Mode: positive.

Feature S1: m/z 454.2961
(137.013, 246),(220.110, 258) "C9H19NO3P+",(250.123, 254),(274.894, 246),(313.278, 1000),(340.233, 265),(356.296, 265),(388.852, 250),(390.888, 246),(405.474, 242)
Result: Lipid: LPE 16:0 (C21H44NO7P, [M+H]+). Observed at 6.2 min.

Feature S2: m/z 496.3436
(104.108, 394) "C5H14NO+",(125.000, 51) "C2H6O4P+",(184.075, 1000) "C5H15NO4P+",(185.077, 58),(258.111, 67) "C8H21NO6P+",(496.343, 104) "C24H51NO7P+ (precursor)"
Result: LPC 16:0, C24H50NO7P, [M+H]+; lysophosphatidylcholine by its class-specific fragments. Observed at 6.3 min.

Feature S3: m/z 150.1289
(120.081, 252) "C8H10N+ (C2H6 lost)",(134.097, 467) "C9H12N+ (CH4 lost)",(135.105, 1000) "C9H13N+•",(136.109, 102),(150.129, 91) "C10H16N+ (precursor)"
Result: Ion formula C10H16N+; adduct and structure open. Observed at 8.3 min.

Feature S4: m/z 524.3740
(104.106, 550),(179.075, 201),(184.074, 1000) "C5H15NO4P+",(221.118, 179) "C13H17O3+",(258.105, 208),(346.847, 223),(362.885, 264),(457.843, 179),(487.816, 173),(524.376, 239) "C26H55NO7P+ (precursor)"
Result: Fragments are those of a lysophosphatidylcholine. Mass fits LPC 18:0, C26H54NO7P, as [M+H]+. Observed at 6.9 min.

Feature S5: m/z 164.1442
(106.065, 201) "C7H8N+ (C4H10 lost)",(119.073, 182),(120.081, 256) "C8H10N+ (C3H8 lost)",(121.088, 313) "C8H11N+•",(134.098, 770) "C9H12N+ (C2H6 lost)",(135.105, 1000) "C9H13N+•",(146.099, 174),(148.114, 486),(149.121, 208) "C10H15N+•",(164.144, 347) "C11H18N+ (precursor)"
Result: Likely formula C11H17N ([M+H]+, ion C11H18N+). Observed at 13.0 min.

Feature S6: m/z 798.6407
(184.074, 1000) "C5H15NO4P+",(185.078, 225),(652.954, 73),(725.571, 78),(726.567, 120),(737.547, 67),(750.550, 96),(795.585, 89),(795.621, 115),(796.623, 207)
Result: [M+H]+ of PC O-38:3, C46H88NO7P (rule-based lipid annotation). Observed at 8.8 min.

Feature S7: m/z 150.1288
(107.074, 48),(120.081, 210) "C8H10N+ (C2H6 lost)",(134.097, 537) "C9H12N+ (CH4 lost)",(135.105, 1000) "C9H13N+•",(136.107, 113),(150.128, 126) "C10H16N+ (precursor)"
Result: Ion formula C10H16N+; adduct and structure open. Class: Pyridines and derivatives. Observed at 7.2 min.

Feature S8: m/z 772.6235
(184.074, 1000) "C5H15NO4P+",(185.078, 49),(226.952, 132),(361.283, 52),(362.925, 100),(430.921, 58),(729.493, 67),(730.501, 67),(769.558, 63),(770.603, 130)
Result: [M+H]+ of PC O-36:2, C44H86NO7P (rule-based lipid annotation). Sum composition; the individual chains are not resolved. Observed at 9.6 min.

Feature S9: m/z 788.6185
(135.005, 68),(184.074, 1000) "C5H15NO4P+",(185.080, 92),(186.083, 102),(605.559, 118) "C42H71NO+•",(606.561, 97),(636.762, 78),(656.845, 87),(786.616, 138),(788.623, 177)
Result: [M+H]+ of PC 36:1, C44H86NO8P (rule-based lipid annotation). Sum composition; the individual chains are not resolved. Observed at 7.5 min.

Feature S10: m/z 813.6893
(184.074, 1000) "C5H15NO4P+",(185.079, 82),(186.099, 67),(208.000, 422),(404.926, 107),(424.897, 70),(605.545, 91),(725.513, 143),(810.595, 72),(811.614, 87)
Result: sphingomyelin; SM 42:2;O2; C47H93N2O6P; [M+H]+. Sum composition; the individual chains are not resolved. Observed at 9.3 min.

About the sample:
Sample origin: Homo sapiens
Acquired on: maXis
Preparation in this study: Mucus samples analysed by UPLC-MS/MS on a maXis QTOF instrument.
Material: lung mucus (sputum)
Title: CF sinusitis samples
Accession: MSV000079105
